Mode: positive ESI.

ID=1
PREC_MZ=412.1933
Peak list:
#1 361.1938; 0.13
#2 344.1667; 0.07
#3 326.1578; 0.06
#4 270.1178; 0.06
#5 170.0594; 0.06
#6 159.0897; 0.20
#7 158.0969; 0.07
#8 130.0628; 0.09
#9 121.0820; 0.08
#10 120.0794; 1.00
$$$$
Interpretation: No confident match or formula. Retention time: 3.9 min.

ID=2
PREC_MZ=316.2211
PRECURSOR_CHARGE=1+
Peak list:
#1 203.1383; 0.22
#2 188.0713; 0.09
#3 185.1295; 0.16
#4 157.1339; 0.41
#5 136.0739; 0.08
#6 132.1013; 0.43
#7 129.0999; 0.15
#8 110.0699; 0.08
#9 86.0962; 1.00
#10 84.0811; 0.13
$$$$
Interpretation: Ion C15H30N3O4+, likely [M+H]+ of C15H29N3O4; structure open. Confidence 0.94. Retention time: 3.1 min.
Peak formulas, by exact mass: 203.1383 = C9H19N2O3+ (loss of C6H11NO); 157.1339 = C8H17N2O+ (loss of C7H13NO3); 132.1013 = C6H14NO2+ (loss of C9H16N2O2); 86.0962 = C5H12N+; 84.0811 = C5H10N+
Candidates for C15H29N3O4 [M+H]+, with the chance of each: Leu-Ala-Leu, CC(C)CC(N)C(=O)NC(C)C(=O)NC(CC(C)C)C(=O)O: 0.13; none of these: 0.87

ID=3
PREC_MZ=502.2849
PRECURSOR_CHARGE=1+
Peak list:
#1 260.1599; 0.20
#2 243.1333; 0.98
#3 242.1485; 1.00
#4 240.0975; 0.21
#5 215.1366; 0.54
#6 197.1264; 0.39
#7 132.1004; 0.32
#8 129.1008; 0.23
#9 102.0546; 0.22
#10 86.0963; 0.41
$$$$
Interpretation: Composition C22H40N5O8+; not identified further. Confidence 0.96. Retention time: 2.9 min.
Peak formulas, by exact mass: 260.1599 = C11H22N3O4+; 243.1333 = C11H19N2O4+; 242.1485 = C11H20N3O3+; 240.0975 = C10H14N3O4+; 197.1264 = C8H15N5O+•; 102.0546 = C4H8NO2+; 86.0963 = C5H12N+

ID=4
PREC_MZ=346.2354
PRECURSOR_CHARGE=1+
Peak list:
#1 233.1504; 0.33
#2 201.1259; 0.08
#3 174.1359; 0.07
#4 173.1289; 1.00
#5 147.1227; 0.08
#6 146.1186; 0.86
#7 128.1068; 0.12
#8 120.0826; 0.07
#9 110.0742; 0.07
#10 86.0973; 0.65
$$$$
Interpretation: Ion C16H32N3O5+, likely [M+H]+ of C16H31N3O5; structure open. Confidence 0.96. Retention time: 3.5 min.
Peak formulas, by exact mass: 233.1504 = C10H21N2O4+ (loss of C6H11NO); 201.1259 = C14H17O+ (loss of C2H15N3O4); 173.1289 = C8H17N2O2+ (loss of C8H15NO3); 128.1068 = C7H14NO+; 86.0973 = C5H12N+

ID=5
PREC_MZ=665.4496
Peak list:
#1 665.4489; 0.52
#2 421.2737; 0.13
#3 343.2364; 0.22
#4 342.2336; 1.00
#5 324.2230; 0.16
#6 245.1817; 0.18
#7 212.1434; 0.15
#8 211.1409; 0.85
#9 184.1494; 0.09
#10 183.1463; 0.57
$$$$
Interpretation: No confident match or formula. Retention time: 4.4 min.

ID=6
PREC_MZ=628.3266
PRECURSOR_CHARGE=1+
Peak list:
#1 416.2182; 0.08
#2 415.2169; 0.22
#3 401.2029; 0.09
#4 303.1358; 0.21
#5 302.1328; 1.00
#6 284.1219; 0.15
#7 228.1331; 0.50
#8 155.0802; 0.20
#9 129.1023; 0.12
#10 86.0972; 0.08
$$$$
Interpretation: Ion C27H46N7O10+, likely [M+H]+ of C27H45N7O10; structure open. Confidence 0.95. Retention time: 2.9 min.
Peak formulas, by exact mass: 401.2029 = C17H29N4O7+; 228.1331 = C10H18N3O3+; 86.0972 = C5H12N+

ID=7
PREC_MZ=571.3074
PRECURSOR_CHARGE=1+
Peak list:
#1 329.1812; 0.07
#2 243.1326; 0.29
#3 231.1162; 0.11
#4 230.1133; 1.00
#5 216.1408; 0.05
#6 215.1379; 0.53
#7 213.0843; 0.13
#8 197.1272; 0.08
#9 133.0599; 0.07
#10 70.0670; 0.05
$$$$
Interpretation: Ion C25H43N6O9+, likely [M+H]+ of C25H42N6O9; structure open. Class: Polypeptides. Confidence 0.98. Retention time: 2.6 min.
Peak formulas, by exact mass: 243.1326 = C11H19N2O4+; 230.1133 = C9H16N3O4+; 215.1379 = C10H19N2O3+; 197.1272 = C10H17N2O2+; 133.0599 = C4H9N2O3+
Candidates for C25H42N6O9 [M+H]+, with the chance of each: CCC(C)C(NC(=O)C(N)CCC(=O)O)C(=O)NC(C(=O)N1CCCC1C(=O)NC(CC(N)=O)C(=O)O)C(C)C: 0.49; none of these: 0.51

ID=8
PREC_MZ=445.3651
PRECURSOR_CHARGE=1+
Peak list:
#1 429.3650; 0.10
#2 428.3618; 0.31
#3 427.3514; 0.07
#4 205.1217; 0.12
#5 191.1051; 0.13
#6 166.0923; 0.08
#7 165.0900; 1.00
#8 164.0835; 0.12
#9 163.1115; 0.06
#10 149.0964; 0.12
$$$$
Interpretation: Composition C29H49O3+; not identified further. Class: Prenol lipids. Confidence 1.00. Retention time: 9.0 min.
Peak formulas, by exact mass: 428.3618 = C29H48O2+•; 205.1217 = C13H17O2+; 191.1051 = C12H15O2+; 165.0900 = C10H13O2+; 164.0835 = C10H12O2+•; 163.1115 = C11H15O+; 149.0964 = C10H13O+
Candidates for C29H48O3 [M+H]+, with the chance of each: Cc1c(C)c2c(c(C)c1O)CC(=O)C(C)(CCCC(C)CCCC(C)CCCC(C)C)O2: 0.07; Cc1c(C)c2c(c(C)c1O)CCC(C)(CCCC(C)CCCC(C)CCCC(C)C=O)O2 (in silico): 0.05; none of these: 0.88

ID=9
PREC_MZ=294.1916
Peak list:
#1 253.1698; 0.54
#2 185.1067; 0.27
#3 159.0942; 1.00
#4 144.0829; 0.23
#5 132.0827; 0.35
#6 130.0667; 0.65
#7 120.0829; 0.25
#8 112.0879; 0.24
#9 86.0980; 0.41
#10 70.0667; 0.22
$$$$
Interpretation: Not annotated. Retention time: 3.6 min.

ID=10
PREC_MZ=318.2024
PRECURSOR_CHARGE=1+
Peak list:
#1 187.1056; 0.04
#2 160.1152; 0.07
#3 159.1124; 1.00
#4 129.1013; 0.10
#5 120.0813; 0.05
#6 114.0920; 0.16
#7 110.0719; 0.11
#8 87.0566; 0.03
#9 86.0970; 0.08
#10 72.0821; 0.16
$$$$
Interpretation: Ion C14H28N3O5+, likely [M+H]+ of C14H27N3O5; structure open. Class: Carboxylic acids and derivatives. Confidence 0.99. Retention time: 2.4 min.
Peak formulas, by exact mass: 159.1124 = C7H15N2O2+ (loss of C7H13NO3); 114.0920 = C6H12NO+; 110.0719 = C5H8N3+; 86.0970 = C5H12N+
Candidates for C14H27N3O5 [M+H]+, with the chance of each: Ser-Val-Leu, CC(C)CC(NC(=O)C(NC(=O)C(N)CO)C(C)C)C(=O)O: 0.14; Ser-Val-Ile, CCC(C)C(NC(=O)C(NC(=O)C(N)CO)C(C)C)C(=O)O: 0.07; none of these: 0.79

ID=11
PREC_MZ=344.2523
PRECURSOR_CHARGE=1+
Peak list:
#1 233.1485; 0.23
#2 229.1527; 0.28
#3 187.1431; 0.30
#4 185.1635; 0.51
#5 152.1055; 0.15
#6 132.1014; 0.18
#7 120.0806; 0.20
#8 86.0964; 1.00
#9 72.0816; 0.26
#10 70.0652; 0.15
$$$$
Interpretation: Ion C17H34N3O4+, likely [M+H]+ of C17H33N3O4; structure open. Confidence 0.95. Retention time: 3.2 min.
Peak formulas, by exact mass: 233.1485 = C10H21N2O4+ (loss of C7H13N); 229.1527 = C11H21N2O3+ (loss of C6H13NO); 187.1431 = C9H19N2O2+ (loss of C8H15NO2); 185.1635 = C10H21N2O+ (loss of C7H13NO3); 132.1014 = C6H14NO2+; 86.0964 = C5H12N+; 72.0816 = C4H10N+; 70.0652 = C4H8N+

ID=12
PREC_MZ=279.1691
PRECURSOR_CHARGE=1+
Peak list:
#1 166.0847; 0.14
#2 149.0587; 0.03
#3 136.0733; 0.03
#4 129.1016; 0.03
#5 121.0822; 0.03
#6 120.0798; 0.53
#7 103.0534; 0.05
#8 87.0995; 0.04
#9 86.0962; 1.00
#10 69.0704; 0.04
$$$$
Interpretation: Neutral formula C15H22N2O3 ([M+H]+); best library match H-Leu-Phe-OH, SMILES CC(C)CC(N)C(=O)NC(Cc1ccccc1)C(=O)O. Stereochemistry is not determined. Belongs to Organic acids and derivatives / Carboxylic acids and derivatives. Retention time: 2.9 min.
Peak formulas, by exact mass: 86.0962 = C5H12N+ (loss of C10H11NO3); 69.0704 = C5H9+

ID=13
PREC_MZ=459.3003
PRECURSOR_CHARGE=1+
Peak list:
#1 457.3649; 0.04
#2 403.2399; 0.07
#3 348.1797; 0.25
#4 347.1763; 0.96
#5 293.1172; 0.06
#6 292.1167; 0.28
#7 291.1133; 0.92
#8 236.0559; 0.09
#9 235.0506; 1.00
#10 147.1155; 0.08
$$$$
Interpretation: Ion C28H44O3P+, likely [M+H]+ of C28H43O3P; structure open. Class: Benzene and substituted derivatives. Confidence 0.91. Retention time: 9.4 min.
Peak formulas, by exact mass: 403.2399 = C24H36O3P+ (loss of C4H8); 347.1763 = C20H28O3P+ (loss of C8H16); 291.1133 = C16H20O3P+ (loss of C12H24); 235.0506 = C12H12O3P+; 147.1155 = C11H15+
Candidates for C28H43O3P [M+H]+, with the chance of each: bis(2,4-ditert-butylphenyl) hydrogen phosphite, CC(C)(C)c1ccc(OP(O)Oc2ccc(C(C)(C)C)cc2C(C)(C)C)c(C(C)(C)C)c1: 0.49; bis(3,5-ditert-butylphenyl) hydrogen phosphite, CC(C)(C)c1cc(OP(O)Oc2cc(C(C)(C)C)cc(C(C)(C)C)c2)cc(C(C)(C)C)c1: 0.03; bis(3,4-ditert-butylphenyl) hydrogen phosphite, CC(C)(C)c1ccc(OP(O)Oc2ccc(C(C)(C)C)c(C(C)(C)C)c2)cc1C(C)(C)C: 0.03; none of these: 0.45

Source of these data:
Organism or sample type: Mus musculus
Acquired on: impact
Sample: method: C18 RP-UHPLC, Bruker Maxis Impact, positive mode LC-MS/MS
